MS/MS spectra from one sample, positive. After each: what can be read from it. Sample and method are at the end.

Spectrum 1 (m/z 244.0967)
strong (>30%): 244.0964 [C14H14NO3+ precursor]
medium (5-30%): 96.0447 [C5H6NO+] 131.0491 [C9H7O+] 107.0493 [C7H7O+] 103.0544 [C8H7+] 149.0596 [C9H9O2+ (C5H5NO lost)]
weak (<5%): 198.1312 121.0651 [C8H9O+]
Interpretation: Composition C14H14NO3+; not identified further. Likely class: Phenylpropanoic acids. Estimated probability 0.94. Observed at 4.8 min.
Chance of each structure for C14H14NO3 [M]+: 2-(3-hydroxypyridin-1-ium-1-yl)-3-phenylpropanoate, O=C(O)C(Cc1ccccc1)[n+]1cccc(O)c1, p=30%; something else, p=70%

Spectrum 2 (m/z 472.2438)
strong (>30%): 472.2437 [C25H34N3O6+ precursor] 220.0965 [C12H14NO3+]
medium (5-30%): 310.2115 [C16H28N3O3+]
weak (<5%): 163.0385 [C9H7O3+] 222.1128 [C12H16NO3+] 220.1170 [C9H18NO5+] 455.2190 236.1295 293.1851 [C16H25N2O3+]
Interpretation: C25H34N3O6+; most likely C25H33N3O6 as [M+H]+. No structure assigned. Likely class: Phenols. Estimated probability 0.99. Observed at 4.9 min.
Chance of each structure for C25H33N3O6 [M+H]+: O=C(C=Cc1ccc(O)c(O)c1)NCCCNCCCCNC(=O)CCc1ccc(O)c(O)c1, p=43%; NCCCNCCCCN(C(=O)C=Cc1ccc(O)c(O)c1)C(=O)CCc1ccc(O)c(O)c1, p=3%; something else, p=54%

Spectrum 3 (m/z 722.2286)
strong (>30%): 299.0545 [C16H11O6+]
medium (5-30%): 461.1072 [C22H21O11+] 607.1655 [C28H31O15+]
Interpretation: Composition C33H40NO17+; not identified further. Likely class: Flavonoids. Estimated probability 0.99. Observed at 5.0 min.

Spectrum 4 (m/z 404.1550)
strong (>30%): 207.0649 [C11H11O4+] 225.0753 [C11H13O5+]
medium (5-30%): 175.0384 [C10H7O3+] 67.9675 180.0864 [C6H14NO5+] 67.9714 85.0286 [C4H5O2+]
weak (<5%): 136.8817
Interpretation: C17H26NO10+; most likely C17H22O10 as [M+NH4]+. No structure assigned. Likely class: Organooxygen compounds. Estimated probability 0.98. Observed at 5.1 min.
Chance of each structure for C17H22O10 [M+NH4]+: Sinapic acid O-glucoside, COc1cc(C=CC(=O)O)cc(OC)c1OC1OC(CO)C(O)C(O)C1O, p=44%; Sinapoylhexoside, COc1cc(C=CC(=O)OC2OC(CO)C(O)C(O)C2O)cc(OC)c1O, p=40%; something else, p=16%

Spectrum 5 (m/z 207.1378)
strong (>30%): 207.1376 [C13H19O2+ precursor] 123.0804 [C8H11O+ (C5H8O lost)] 95.0858 [C7H11+] 175.0387 189.1272 [C13H17O+ (H2O lost)] 149.0959 [C10H13O+ (C3H6O lost)]
medium (5-30%): 147.1166 [C11H15+ (C2H4O2 lost)] 161.1322 [C12H17+ (CH2O2 lost)] 85.0652 [C5H9O+] 119.0855 [C9H11+ (C4H8O2 lost)] 165.1272 [C11H17O+ (C2H2O lost)] 123.1168 [C9H15+ (C4H4O2 lost)] 85.0288 [C4H5O2+] 121.1012 [C9H13+ (C4H6O2 lost)] 113.0599 [C6H9O2+ (C7H10 lost)] 147.0438 135.1168 [C10H15+ (C3H4O2 lost)] 107.0857 [C8H11+] 151.1476 [C11H19+ (C2O2 lost)] 119.0492 [C8H7O+ (C5H12O lost)] 67.0548 [C5H7+] 105.0702 [C8H9+] 171.1164 [C13H15+ (2 H2O lost)] 115.9641 163.1114 [C11H15O+ (C2H4O lost)]
weak (<5%): 179.1424 [C12H19O+ (CO lost)] 151.0753 [C9H11O2+ (C4H8 lost)] 147.0802 [C10H11O+ (C3H8O lost)] 145.1011 [C11H13+ (C2H6O2 lost)] 137.0960 [C9H13O+ (C4H6O lost)] 192.0409 93.0702 [C7H9+] 109.1012 [C8H13+ (C5H6O2 lost)] 131.0857 [C10H11+ (C3H8O2 lost)] 69.0339 [C4H5O+] 109.0647 [C7H9O+ (C6H10O lost)]
Interpretation: Composition C13H19O2+; not identified further. Possibly formed in the source. Estimated probability 1.00. Observed at 5.2 min.

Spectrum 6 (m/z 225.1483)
strong (>30%): 123.1168 [C9H15+] 85.0288 [C4H5O2+] 207.1376 [C13H19O2+ (H2O lost)]
medium (5-30%): 149.0961 [C10H13O+ (C3H8O2 lost)] 109.1012 [C8H13+] 225.1492 [C13H21O3+ precursor] 189.1272 [C13H17O+ (2 H2O lost)] 201.9727 95.0858 [C7H11+] 123.0808 [C8H11O+] 121.1012 [C9H13+]
weak (<5%): 125.0594 [C7H9O2+] 166.0580 99.0445 67.9731 183.1372 107.0861
Interpretation: Composition C13H21O3+; not identified further. Estimated probability 1.00. Observed at 5.2 min.

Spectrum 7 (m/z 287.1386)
strong (>30%): 287.1384 [C16H19N2O3+ precursor] 227.1174 [C14H15N2O+ (C2H4O2 lost)] 142.0861 [C7H12NO2+]
medium (5-30%): 199.1226 [C13H15N2+ (C3H4O3 lost)]
weak (<5%): 130.0649
Interpretation: C16H19N2O3+; most likely C16H18N2O3 as [M+H]+. No structure assigned. Estimated probability 0.98. Observed at 5.5 min.

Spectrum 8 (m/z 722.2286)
strong (>30%): 299.0544 [C16H11O6+]
medium (5-30%): 461.1071 [C22H21O11+] 607.1651 [C28H31O15+] 722.2265 [C33H40NO17+ precursor]
Interpretation: Composition C33H40NO17+; not identified further. Likely class: Flavonoids. Estimated probability 0.99. Observed at 5.6 min.

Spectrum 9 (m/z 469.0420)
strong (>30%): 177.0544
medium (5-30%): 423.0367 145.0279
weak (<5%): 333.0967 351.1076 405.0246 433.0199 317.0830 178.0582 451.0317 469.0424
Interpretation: Not annotated. Observed at 5.7 min.

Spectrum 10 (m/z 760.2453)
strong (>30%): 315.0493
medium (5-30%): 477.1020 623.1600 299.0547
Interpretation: Not annotated. Observed at 5.8 min.

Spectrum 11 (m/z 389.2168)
strong (>30%): 209.1533 [C13H21O2+] 191.1427 [C13H19O+] 227.1637 [C13H23O3+] 173.1323 [C13H17+]
medium (5-30%): 149.1322 [C11H17+] 133.1011 [C10H13+] 163.1479 [C12H19+] 151.1114 [C10H15O+] 107.0854 [C8H11+] 99.0805 [C6H11O+] 147.1161 [C11H15+] 95.0856 [C7H11+] 121.1010 [C9H13+] 109.1012 [C8H13+] 85.0649 [C5H9O+] 81.0701 [C6H9+] 68.0185 137.0957 [C9H13O+]
weak (<5%): 131.0853 85.0288 389.2137 [C19H33O8+ precursor] 135.0803 161.1321
Interpretation: C19H33O8+; most likely C19H32O8 as [M+H]+. No structure assigned. Likely class: Fatty Acyls. Estimated probability 0.94. Observed at 5.8 min.

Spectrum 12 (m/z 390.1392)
strong (>30%): 197.0806 [C10H13O4+] 105.0337 [C7H5O+] 179.0700 [C10H11O3+]
medium (5-30%): 141.0179 [C6H5O4+]
weak (<5%): 355.1005
Interpretation: C16H24NO10+; most likely C16H20O10 as [M+NH4]+. No structure assigned. Likely class: Organooxygen compounds. Estimated probability 0.98. Observed at 5.9 min.
Chance of each structure for C16H20O10 [M+NH4]+: O=C(OCC(O)COC1OC(C(=O)O)C(O)C(O)C1O)c1ccccc1, p=30%; O=C(OCC(CO)OC1OC(C(=O)O)C(O)C(O)C1O)c1ccccc1 (in silico), p=9%; something else, p=61%

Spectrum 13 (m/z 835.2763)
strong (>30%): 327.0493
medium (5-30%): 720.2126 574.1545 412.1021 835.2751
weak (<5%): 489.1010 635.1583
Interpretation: No annotation. Observed at 6.2 min.

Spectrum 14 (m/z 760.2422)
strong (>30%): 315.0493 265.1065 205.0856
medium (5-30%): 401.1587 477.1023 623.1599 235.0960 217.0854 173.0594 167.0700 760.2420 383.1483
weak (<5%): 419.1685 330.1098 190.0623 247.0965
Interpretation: No annotation. Observed at 6.2 min.

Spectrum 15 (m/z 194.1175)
strong (>30%): 194.1172 [C11H16NO2+ precursor]
medium (5-30%): 120.0808 [C8H10N+ (C3H6O2 lost)] 135.0439 [C8H7O2+ (C3H9N lost)] 148.0755 [C9H10NO+ (C2H6O lost)] 58.0657 [C3H8N+]
weak (<5%): 170.9724 166.0861 [C9H12NO2+ (C2H4 lost)] 111.9684 129.9787 105.0698 [C8H9+ (C3H7NO2 lost)] 141.9704 149.0597 [C9H9O2+ (C2H7N lost)] 162.0628
Interpretation: Composition C11H16NO2+; not identified further. Estimated probability 1.00. Observed at 6.3 min.

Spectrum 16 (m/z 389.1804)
strong (>30%): 209.1533 [C13H21O2+] 191.1425 [C13H19O+] 283.1533 [C15H23O5+] 237.1484 [C14H21O3+] 219.1377 [C14H19O2+] 265.1434 [C15H21O4+]
medium (5-30%): 173.1322 [C13H17+] 149.0958 [C10H13O+] 389.1776 [C18H29O9+ precursor] 121.0284 [C7H5O2+] 137.0955 [C9H13O+] 247.1326 [C15H19O3+] 107.0857 [C8H11+] 163.1480 [C12H19+] 149.1326 [C11H17+] 133.1011 [C10H13+] 119.0854 [C9H11+] 151.1116 [C10H15O+] 371.1698 [C18H27O8+ (H2O lost)] 121.1010 [C9H13+] 201.1272 [C14H17O+] 213.0753 [C10H13O5+] 147.1165 [C11H15+] 85.0651 [C5H9O+] 125.0959 [C8H13O+] 131.0854 [C10H11+] 135.0806 [C9H11O+] 109.1008 [C8H13+] 229.1222 [C15H17O2+] 159.1164 [C12H15+] 167.1069 [C10H15O2+] 99.0440 [C5H7O2+] 105.0698 [C8H9+] 205.1221 [C13H17O2+] 161.0965 [C11H13O+] 93.0703 [C7H9+]
Interpretation: Best ion formula, uncertain: C18H29O9+. Estimated probability 0.89. Observed at 6.4 min.

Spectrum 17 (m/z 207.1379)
strong (>30%): 123.0804 [C8H11O+ (C5H8O lost)] 95.0858 [C7H11+] 207.1376 [C13H19O2+ precursor] 149.0959 [C10H13O+ (C3H6O lost)] 189.1271 [C13H17O+ (H2O lost)]
medium (5-30%): 161.1322 [C12H17+ (CH2O2 lost)] 85.0651 [C5H9O+] 113.0597 [C6H9O2+ (C7H10 lost)] 147.1164 [C11H15+ (C2H4O2 lost)] 165.1270 [C11H17O+ (C2H2O lost)] 119.0856 [C9H11+ (C4H8O2 lost)] 135.1165 [C10H15+ (C3H4O2 lost)] 121.1011 [C9H13+ (C4H6O2 lost)] 107.0856 [C8H11+] 151.1479 [C11H19+ (C2O2 lost)] 67.0547 [C5H7+] 179.1424 [C12H19O+ (CO lost)] 137.0960 [C9H13O+ (C4H6O lost)] 123.1167 [C9H15+ (C4H4O2 lost)] 171.1172 [C13H15+ (2 H2O lost)] 115.9642 163.1112 [C11H15O+ (C2H4O lost)] 85.0288 [C4H5O2+] 147.0801 [C10H11O+ (C3H8O lost)]
weak (<5%): 105.0699 [C8H9+] 133.1009 [C10H13+ (C3H6O2 lost)] 109.1014 [C8H13+ (C5H6O2 lost)] 165.0904 57.0704 83.0496
Interpretation: Composition C13H19O2+; not identified further. Estimated probability 1.00. Observed at 6.4 min.

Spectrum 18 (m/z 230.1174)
strong (>30%): 212.1067 [C14H14NO+ (H2O lost)] 230.1172 [C14H16NO2+ precursor]
medium (5-30%): 91.0545 [C7H7+] 194.0962 [C14H12N+ (2 H2O lost)]
Interpretation: C14H16NO2+; most likely C14H15NO2 as [M+H]+. No structure assigned. Estimated probability 0.90. Observed at 6.4 min.

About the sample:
Source: Solanum
MS platform: Q Exactive Plus
Preparation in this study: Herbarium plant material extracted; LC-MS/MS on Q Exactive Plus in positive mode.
Method: positive mode, Q Exactive Plus
Material: herbarium plant specimen
Project: RFA Herbarium Solanum samples 2018
